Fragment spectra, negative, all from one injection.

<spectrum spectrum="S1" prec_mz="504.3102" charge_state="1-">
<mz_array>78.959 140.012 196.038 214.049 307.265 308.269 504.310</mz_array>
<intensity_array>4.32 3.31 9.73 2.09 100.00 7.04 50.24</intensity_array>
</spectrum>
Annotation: LPE 20:2, C25H48NO7P, [M-H]-; lysophosphatidylethanolamine by its class-specific fragments. RT = 5.8 min CE 28.
Peak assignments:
- 78.959: O3P-
- 196.038: C5H11NO5P-
- 307.265: C20H35O2-
- 504.310: precursor

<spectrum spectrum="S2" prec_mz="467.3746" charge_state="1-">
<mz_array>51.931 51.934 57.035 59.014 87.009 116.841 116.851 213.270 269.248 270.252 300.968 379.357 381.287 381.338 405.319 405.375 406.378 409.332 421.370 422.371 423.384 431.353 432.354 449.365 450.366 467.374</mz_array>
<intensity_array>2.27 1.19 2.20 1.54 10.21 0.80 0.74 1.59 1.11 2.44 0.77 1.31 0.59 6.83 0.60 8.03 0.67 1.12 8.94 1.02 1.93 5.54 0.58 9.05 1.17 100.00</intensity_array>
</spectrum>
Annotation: The ion is C28H51O5-. (p = 0.99). RT = 5.9 min CE 28.
Peak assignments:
- 57.035: C3H5O-
- 59.014: C2H3O2-
- 87.009: C3H3O3-
- 269.248: C17H33O2-
- 381.338: C24H45O3- loss of C4H6O2
- 405.375: C27H49O2- loss of CH2O3
- 409.332: C25H45O4- loss of C3H6O
- 421.370: C27H49O3- loss of CH2O2
- 423.384: C27H51O3- loss of CO2
- 431.353: C28H47O3- loss of 2 H2O
- 449.365: C28H49O4- loss of H2O
- 467.374: precursor

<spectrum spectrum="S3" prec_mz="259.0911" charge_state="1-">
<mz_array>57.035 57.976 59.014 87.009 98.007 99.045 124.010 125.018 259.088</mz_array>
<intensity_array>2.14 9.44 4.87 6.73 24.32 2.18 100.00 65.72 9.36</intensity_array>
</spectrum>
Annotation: Formula only (level 4): ion C14H15N2OS-; adduct uncertain. RT = 6.0 min CE 28.
Peak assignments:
- 57.976: CNS-
- 98.007: C4H4NS-
- 124.010: C5H4N2S-•
- 125.018: C5H5N2S-

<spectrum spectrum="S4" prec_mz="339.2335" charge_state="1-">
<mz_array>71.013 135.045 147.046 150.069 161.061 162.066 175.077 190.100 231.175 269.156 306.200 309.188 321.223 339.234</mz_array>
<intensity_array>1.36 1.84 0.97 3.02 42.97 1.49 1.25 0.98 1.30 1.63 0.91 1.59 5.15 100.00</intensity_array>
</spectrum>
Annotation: Likely formula C23H32O2 ([M-H]-, ion C23H31O2-). (p = 0.98). RT = 5.8 min CE 28.
Peak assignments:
- 135.045: C8H7O2-
- 161.061: C10H9O2-
- 321.223: C23H29O- loss of H2O
- 339.234: precursor

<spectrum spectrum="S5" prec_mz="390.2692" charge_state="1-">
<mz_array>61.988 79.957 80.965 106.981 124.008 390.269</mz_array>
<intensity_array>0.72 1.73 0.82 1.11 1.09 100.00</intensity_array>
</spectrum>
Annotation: The ion is C20H40NO4S-. (p = 0.99). RT = 5.9 min CE 28.
Peak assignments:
- 80.965: HO3S-
- 106.981: C2H3O3S-
- 124.008: C2H6NO3S-
- 390.269: precursor

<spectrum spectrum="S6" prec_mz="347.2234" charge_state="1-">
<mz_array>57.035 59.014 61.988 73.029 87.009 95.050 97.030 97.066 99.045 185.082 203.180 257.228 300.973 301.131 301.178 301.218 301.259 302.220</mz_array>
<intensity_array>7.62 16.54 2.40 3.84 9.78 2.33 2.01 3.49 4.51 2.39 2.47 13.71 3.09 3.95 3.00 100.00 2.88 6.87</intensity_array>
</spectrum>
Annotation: The ion is C21H31O4-. (p = 1.00). RT = 5.8 min CE 28.
Peak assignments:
- 57.035: C3H5O-
- 59.014: C2H3O2-
- 87.009: C3H3O3-
- 99.045: C5H7O2-
- 257.228: C19H29- loss of C2H2O4
- 301.218: C20H29O2- loss of CH2O2

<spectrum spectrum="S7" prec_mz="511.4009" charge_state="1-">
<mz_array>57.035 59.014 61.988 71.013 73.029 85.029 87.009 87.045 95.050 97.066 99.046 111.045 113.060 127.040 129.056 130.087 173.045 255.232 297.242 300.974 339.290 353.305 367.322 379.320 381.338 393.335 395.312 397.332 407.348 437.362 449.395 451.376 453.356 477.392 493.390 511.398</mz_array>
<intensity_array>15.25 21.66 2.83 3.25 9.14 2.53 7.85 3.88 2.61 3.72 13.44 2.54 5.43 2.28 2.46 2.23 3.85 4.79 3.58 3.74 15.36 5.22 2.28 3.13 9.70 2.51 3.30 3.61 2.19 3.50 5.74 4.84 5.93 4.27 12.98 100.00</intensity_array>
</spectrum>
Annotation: Best ion formula, uncertain: C30H55O6-. (p = 0.63). RT = 5.8 min CE 28.
Peak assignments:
- 57.035: C3H5O-
- 59.014: C2H3O2-
- 73.029: C3H5O2-
- 85.029: C4H5O2-
- 87.009: C3H3O3-
- 87.045: C4H7O2-
- 95.050: C6H7O-
- 97.066: C6H9O-
- 99.046: C5H7O2-
- 111.045: C6H7O2-
- 113.060: C6H9O2-
- 127.040: C6H7O3-
- 129.056: C6H9O3-
- 339.290: C21H39O3-
- 367.322: C23H43O3-
- 381.338: C24H45O3-
- 397.332: C24H45O4-
- 493.390: C30H53O5- loss of H2O
- 511.398: precursor

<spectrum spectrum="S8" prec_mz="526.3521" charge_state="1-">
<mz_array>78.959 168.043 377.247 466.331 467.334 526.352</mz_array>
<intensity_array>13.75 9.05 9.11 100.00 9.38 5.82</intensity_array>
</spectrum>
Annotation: The ion is C25H53NO8P-. (p = 0.99). RT = 5.7 min CE 28.
Peak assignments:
- 78.959: O3P-
- 168.043: C4H11NO4P-
- 377.247: C19H38O5P-
- 466.331: C23H49NO6P- loss of C2H4O2
- 526.352: precursor

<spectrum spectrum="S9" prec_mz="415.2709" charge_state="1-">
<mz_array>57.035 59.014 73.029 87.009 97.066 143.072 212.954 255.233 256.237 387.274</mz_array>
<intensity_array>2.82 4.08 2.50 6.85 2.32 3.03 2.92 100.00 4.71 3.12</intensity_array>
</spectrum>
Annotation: Best ion formula, uncertain: C22H39O7-. (p = 0.58). RT = 5.9 min CE 28.
Peak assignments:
- 59.014: C2H3O2-
- 87.009: C3H3O3-
- 255.233: C16H31O2-

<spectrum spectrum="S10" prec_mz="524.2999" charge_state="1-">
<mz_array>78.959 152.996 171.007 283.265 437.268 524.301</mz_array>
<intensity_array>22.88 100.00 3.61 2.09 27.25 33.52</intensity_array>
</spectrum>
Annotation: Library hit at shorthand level: LPS 18:0 | C24H48NO9P | [M-H]-. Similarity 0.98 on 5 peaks. RT = 5.8 min CE 28.
Peak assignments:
- 78.959: O3P-
- 152.996: C3H6O5P-
- 171.007: C3H8O6P-
- 283.265: C18H35O2-
- 437.268: C21H42O7P- loss of C3H5NO2
- 524.301: precursor

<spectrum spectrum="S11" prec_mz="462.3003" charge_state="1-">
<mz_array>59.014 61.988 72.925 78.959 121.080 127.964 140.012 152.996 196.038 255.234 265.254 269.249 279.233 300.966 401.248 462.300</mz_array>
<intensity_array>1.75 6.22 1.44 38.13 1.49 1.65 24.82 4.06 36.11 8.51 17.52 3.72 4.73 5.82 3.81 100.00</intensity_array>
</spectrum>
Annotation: The ion is C23H45NO6P-. (p = 1.00). RT = 6.0 min CE 28.
Peak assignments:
- 59.014: C2H3O2-
- 78.959: O3P-
- 140.012: C2H7NO4P-
- 152.996: C3H6O5P-
- 196.038: C5H11NO5P-
- 255.234: C16H31O2-
- 265.254: C18H33O-
- 269.249: C17H33O2-
- 279.233: C18H31O2-
- 401.248: C21H38O5P- loss of C2H7NO
- 462.300: precursor

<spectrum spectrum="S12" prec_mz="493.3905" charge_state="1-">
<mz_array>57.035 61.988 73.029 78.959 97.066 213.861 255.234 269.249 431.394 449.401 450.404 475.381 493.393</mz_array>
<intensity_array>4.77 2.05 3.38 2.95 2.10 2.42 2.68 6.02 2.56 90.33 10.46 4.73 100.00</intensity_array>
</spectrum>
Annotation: The ion is C30H53O5-. (p = 0.99). RT = 5.9 min CE 28.
Peak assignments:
- 57.035: C3H5O-
- 269.249: C17H33O2-
- 449.401: C29H53O3- loss of CO2
- 475.381: C30H51O4- loss of H2O
- 493.393: precursor

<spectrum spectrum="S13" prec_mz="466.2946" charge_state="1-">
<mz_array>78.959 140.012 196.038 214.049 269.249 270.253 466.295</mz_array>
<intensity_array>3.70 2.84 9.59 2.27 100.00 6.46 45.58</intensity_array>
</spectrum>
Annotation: [M-H]- of LPE 17:0, C22H46NO7P (rule-based lipid annotation). RT = 6.0 min CE 28.
Peak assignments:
- 196.038: C5H11NO5P-
- 269.249: C17H33O2-
- 466.295: precursor

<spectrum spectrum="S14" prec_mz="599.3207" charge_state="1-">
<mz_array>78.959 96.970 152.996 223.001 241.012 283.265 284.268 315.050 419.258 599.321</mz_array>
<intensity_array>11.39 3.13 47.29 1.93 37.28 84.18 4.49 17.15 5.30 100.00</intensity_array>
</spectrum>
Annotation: Level 3: LPI 18:0 | C27H53O12P | [M-H]-. RT = 5.8 min CE 28.
Peak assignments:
- 78.959: O3P-
- 152.996: C3H6O5P-
- 241.012: C6H10O8P-
- 283.265: C18H35O2-
- 315.050: C9H16O10P-
- 419.258: C21H40O6P-
- 599.321: precursor

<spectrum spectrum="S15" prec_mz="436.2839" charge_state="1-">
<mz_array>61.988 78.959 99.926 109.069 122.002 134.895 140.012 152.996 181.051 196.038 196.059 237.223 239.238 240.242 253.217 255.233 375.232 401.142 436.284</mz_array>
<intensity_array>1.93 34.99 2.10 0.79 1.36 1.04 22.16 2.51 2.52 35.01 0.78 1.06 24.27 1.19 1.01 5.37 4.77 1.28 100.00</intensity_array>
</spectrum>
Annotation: The ion is C21H43NO6P-. Likely class: Glycerophospholipids. (p = 1.00). RT = 5.8 min CE 28.
Peak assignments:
- 78.959: O3P-
- 140.012: C2H7NO4P-
- 152.996: C3H6O5P-
- 196.038: C5H11NO5P-
- 239.238: C16H31O-
- 255.233: C16H31O2-
- 375.232: C19H36O5P- loss of C2H7NO
- 436.284: precursor

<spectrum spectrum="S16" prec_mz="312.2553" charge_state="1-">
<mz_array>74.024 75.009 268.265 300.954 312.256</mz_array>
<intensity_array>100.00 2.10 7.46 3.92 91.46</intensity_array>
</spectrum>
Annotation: [M-H]- of C18H35NO3: N-palmitoylglycine, CCCCCCCCCCCCCCCC(=O)NCC(=O)O, or an isomer much like it. (p = 0.94). RT = 5.8 min CE 28.
Structure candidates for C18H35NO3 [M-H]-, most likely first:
- 0.94 N-palmitoylglycine, CCCCCCCCCCCCCCCC(=O)NCC(=O)O
- 0.06 not listed
Peak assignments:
- 74.024: C2H4NO2-
- 268.265: C17H34NO- loss of CO2
- 312.256: precursor

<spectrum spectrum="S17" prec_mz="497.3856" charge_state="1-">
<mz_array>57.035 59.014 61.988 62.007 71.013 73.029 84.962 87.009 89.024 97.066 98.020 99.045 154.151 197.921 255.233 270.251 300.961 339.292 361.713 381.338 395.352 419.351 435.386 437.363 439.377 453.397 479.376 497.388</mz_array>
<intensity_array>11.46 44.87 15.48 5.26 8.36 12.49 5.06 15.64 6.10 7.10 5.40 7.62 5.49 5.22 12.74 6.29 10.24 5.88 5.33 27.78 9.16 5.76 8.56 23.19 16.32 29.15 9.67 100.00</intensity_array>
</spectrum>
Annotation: Best ion formula, uncertain: C29H53O6-. (p = 0.81). RT = 5.8 min CE 28.
Peak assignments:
- 57.035: C3H5O-
- 59.014: C2H3O2-
- 71.013: C3H3O2-
- 87.009: C3H3O3-
- 89.024: C3H5O3-
- 97.066: C6H9O-
- 99.045: C5H7O2-
- 255.233: C16H31O2-
- 339.292: C21H39O3-
- 381.338: C24H45O3-
- 395.352: C25H47O3-
- 435.386: C28H51O3- loss of CH2O3
- 437.363: C27H49O4- loss of C2H4O2
- 453.397: C28H53O4- loss of CO2
- 479.376: C29H51O5- loss of H2O
- 497.388: precursor

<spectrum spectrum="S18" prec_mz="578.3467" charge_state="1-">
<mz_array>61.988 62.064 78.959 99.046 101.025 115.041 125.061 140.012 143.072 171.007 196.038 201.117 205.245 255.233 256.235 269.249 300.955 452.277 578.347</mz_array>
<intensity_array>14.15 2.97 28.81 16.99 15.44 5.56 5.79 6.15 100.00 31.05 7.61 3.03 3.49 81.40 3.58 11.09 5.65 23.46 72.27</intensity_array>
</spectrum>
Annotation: Level 4: C28H53NO9P-. RT = 5.8 min CE 28.
Peak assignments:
- 78.959: O3P-
- 99.046: C5H7O2-
- 101.025: C4H5O3-
- 115.041: C5H7O3-
- 125.061: C7H9O2-
- 140.012: C2H7NO4P-
- 143.072: C7H11O3-
- 171.007: C3H8O6P-
- 196.038: C5H11NO5P-
- 255.233: C16H31O2-
- 269.249: C17H33O2-
- 452.277: C21H43NO7P-
- 578.347: precursor

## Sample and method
Species: Mus musculus
Instrument: Thermo Q Exactive HF hybrid Orbitrap
Sample: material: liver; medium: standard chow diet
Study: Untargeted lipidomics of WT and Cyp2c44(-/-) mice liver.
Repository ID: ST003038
